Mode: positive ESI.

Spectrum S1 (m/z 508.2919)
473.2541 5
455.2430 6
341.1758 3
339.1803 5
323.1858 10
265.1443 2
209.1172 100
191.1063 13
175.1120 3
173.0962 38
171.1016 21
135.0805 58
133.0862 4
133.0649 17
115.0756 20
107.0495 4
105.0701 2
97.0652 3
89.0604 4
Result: Likely formula C27H38O8 ([M+NH4]+, ion C27H42NO8+). Likely class: Benzene and substituted derivatives. (p = 0.97). Elutes at 5.0 min.

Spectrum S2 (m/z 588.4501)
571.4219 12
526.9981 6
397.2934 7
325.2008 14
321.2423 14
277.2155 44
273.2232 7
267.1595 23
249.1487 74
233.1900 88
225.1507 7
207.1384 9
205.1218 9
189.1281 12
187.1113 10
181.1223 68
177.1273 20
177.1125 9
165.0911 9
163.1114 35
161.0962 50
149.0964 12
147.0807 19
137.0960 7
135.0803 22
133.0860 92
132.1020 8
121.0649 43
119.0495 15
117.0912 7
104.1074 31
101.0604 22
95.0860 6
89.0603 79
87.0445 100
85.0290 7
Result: Composition C32H62NO8+; not identified further. (p = 0.97). Elutes at 5.5 min.

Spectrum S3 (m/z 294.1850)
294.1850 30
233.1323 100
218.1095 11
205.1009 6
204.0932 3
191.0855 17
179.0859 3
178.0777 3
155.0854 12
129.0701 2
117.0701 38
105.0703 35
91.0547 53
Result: Composition C20H24NO+; not identified further. Likely class: Dibenzocycloheptenes. (p = 1.00). Elutes at 4.9 min.

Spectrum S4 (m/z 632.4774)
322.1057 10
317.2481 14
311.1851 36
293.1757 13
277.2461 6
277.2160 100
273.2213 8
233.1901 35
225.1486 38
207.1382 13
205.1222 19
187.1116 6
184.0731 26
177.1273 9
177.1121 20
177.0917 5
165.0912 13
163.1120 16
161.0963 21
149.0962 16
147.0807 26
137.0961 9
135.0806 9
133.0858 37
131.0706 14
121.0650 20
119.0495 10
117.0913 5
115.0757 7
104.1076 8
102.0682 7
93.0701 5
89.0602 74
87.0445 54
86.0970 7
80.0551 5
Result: Likely formula C34H62O9 ([M+NH4]+, ion C34H66NO9+). (p = 0.97). Elutes at 5.4 min.

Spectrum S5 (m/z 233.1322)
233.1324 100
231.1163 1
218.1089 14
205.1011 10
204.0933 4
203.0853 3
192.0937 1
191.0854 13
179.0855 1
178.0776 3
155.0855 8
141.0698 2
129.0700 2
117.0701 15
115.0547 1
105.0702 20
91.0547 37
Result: Composition C18H17+; not identified further. (p = 1.00). Elutes at 4.8 min.

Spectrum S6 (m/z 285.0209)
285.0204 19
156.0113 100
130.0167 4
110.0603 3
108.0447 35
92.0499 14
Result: Neutral formula C10H9ClN4O2S ([M+H]+); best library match Sulfachloropyridazine, SMILES Nc1ccc(S(=O)(=O)Nc2ccc(Cl)nn2)cc1. No standard was run, so an isomer is possible. (Benzene and substituted derivatives). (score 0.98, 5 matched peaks). Elutes at 3.9 min.

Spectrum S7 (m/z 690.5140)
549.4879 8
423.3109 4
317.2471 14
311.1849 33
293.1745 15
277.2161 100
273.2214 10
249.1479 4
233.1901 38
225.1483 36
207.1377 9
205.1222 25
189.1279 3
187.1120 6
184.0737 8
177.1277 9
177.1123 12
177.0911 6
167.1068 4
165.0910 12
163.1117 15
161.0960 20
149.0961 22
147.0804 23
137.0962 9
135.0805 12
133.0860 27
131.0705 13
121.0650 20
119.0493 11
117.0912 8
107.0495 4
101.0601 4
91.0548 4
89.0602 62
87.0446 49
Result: Composition C37H72NO10+; not identified further. (p = 0.94). Elutes at 5.7 min.

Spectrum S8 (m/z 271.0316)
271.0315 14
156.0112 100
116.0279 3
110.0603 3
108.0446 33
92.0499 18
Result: Neutral formula C9H10N4O2S2 ([M+H]+); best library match sulfamethizole, SMILES Cc1nnc(NS(=O)(=O)c2ccc(N)cc2)s1. Class: Benzene and substituted derivatives. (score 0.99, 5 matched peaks). Elutes at 3.4 min.

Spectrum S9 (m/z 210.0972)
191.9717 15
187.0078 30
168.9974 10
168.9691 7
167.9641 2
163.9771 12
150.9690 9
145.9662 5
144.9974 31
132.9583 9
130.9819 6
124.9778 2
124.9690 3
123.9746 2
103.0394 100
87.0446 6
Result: Likely formula C7H12O6 ([M+NH4]+, ion C7H16NO6+). (p = 0.91). Elutes at 0.3 min.
Ranked candidates for C7H12O6 [M+NH4]+: acetyloxymethoxymethoxymethyl acetate, CC(=O)OCOCOCOC(C)=O (31%); none of these (69%)

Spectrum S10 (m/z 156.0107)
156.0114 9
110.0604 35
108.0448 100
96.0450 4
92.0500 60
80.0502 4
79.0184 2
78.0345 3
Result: [M+H-H2O]+ of C6H7NO3S: Sulfanilic acid, Nc1ccc(S(=O)(=O)O)cc1. Likely class: Benzene and substituted derivatives. (p = 0.96). Elutes at 3.4 min.
Ranked candidates for C6H7NO3S [M+H-H2O]+: Sulfanilic acid, Nc1ccc(S(=O)(=O)O)cc1 (96%); none of these (4%)

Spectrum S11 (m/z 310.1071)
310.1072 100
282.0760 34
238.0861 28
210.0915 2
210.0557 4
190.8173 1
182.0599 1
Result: Best ion formula, uncertain: C18H16NO4+. (p = 0.58). Elutes at 3.2 min.

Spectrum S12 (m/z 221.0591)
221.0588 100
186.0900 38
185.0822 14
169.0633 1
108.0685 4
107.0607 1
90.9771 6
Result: Likely formula C10H9ClN4 ([M+H]+, ion C10H10ClN4+). (p = 0.98). Elutes at 2.6 min.
Ranked candidates for C10H9ClN4 [M+H]+: 4-N-(6-chloropyridazin-3-yl)benzene-1,4-diamine, Nc1ccc(Nc2ccc(Cl)nn2)cc1 (20%); 4-N-(5-chloropyrimidin-2-yl)benzene-1,4-diamine, Nc1ccc(Nc2ncc(Cl)cn2)cc1 (4%); Nc1ccc(Nc2nccc(Cl)n2)cc1 (in silico) (3%); none of these (73%)

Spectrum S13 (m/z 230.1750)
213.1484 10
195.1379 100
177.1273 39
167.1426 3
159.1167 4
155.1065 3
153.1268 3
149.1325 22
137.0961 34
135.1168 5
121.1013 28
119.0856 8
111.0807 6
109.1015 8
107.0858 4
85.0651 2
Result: Level 3: related to the [M+NH4]+ ion of 2-((1S)-1-Hydroxypentyl)-4-methoxy-2,3-dihydropyran-6-one, CCCCC(O)C1CC(OC)=CC(=O)O1, with +CH2 -O (-1.9793 Da). (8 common, 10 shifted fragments) Formula C12H20O3, [M+NH4]+. The scaffold is a hypothesis. Elutes at 4.7 min.

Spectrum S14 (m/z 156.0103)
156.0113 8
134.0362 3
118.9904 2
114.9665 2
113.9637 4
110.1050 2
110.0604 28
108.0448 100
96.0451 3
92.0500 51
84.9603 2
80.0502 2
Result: [M+H-H2O]+ of C6H7NO3S: Sulfanilic acid, Nc1ccc(S(=O)(=O)O)cc1. Likely class: Benzene and substituted derivatives. (p = 0.95). Elutes at 3.8 min.
Ranked candidates for C6H7NO3S [M+H-H2O]+: Sulfanilic acid, Nc1ccc(S(=O)(=O)O)cc1 (95%); none of these (5%)

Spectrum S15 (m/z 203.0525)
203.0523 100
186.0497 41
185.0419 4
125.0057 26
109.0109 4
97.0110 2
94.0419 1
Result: [M+H]+ of Diphenylsulfoxide (C12H10OS); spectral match. O=S(c1ccccc1)c1ccccc1 Isomers are not excluded. (Benzenoids > Benzene and substituted derivatives). Elutes at 4.8 min.

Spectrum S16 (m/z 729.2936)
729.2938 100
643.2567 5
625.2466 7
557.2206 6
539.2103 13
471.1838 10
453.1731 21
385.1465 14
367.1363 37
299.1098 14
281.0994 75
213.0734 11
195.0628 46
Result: Likely formula C32H50O17 ([M+Na]+, ion C32H50NaO17+). Likely class: Carboxylic acids and derivatives. (p = 1.00). Elutes at 5.4 min.
Ranked candidates for C32H50O17 [M+Na]+: CC(O)CC(=O)OC(C)CC(=O)OC(C)CC(=O)OC(C)CC(=O)OC(C)CC(=O)OC(C)CC(=O)OC(C)CC(=O)OC(C)CC(=O)O (in silico) (23%); none of these (77%)

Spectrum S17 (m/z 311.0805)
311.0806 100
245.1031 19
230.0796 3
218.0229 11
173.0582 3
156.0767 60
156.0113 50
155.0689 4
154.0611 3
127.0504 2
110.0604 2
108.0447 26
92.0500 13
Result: Level 2: Sulfadimethoxine | C12H14N4O4S | [M+H]+ | COc1cc(NS(=O)(=O)c2ccc(N)cc2)nc(OC)n1. (Benzene and substituted derivatives). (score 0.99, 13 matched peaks). Elutes at 4.4 min.

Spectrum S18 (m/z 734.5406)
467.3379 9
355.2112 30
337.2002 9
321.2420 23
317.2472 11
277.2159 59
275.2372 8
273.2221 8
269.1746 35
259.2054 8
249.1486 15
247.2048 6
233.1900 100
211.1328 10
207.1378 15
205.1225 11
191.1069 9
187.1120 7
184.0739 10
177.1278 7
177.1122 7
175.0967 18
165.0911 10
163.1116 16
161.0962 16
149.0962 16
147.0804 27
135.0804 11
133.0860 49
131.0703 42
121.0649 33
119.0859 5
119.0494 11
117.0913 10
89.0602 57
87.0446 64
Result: Likely formula C39H72O11 ([M+NH4]+, ion C39H76NO11+). (p = 0.93). Elutes at 5.7 min.

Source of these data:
MS platform: Q Exactive
Run type: pooled QC
Method: positive mode
Study: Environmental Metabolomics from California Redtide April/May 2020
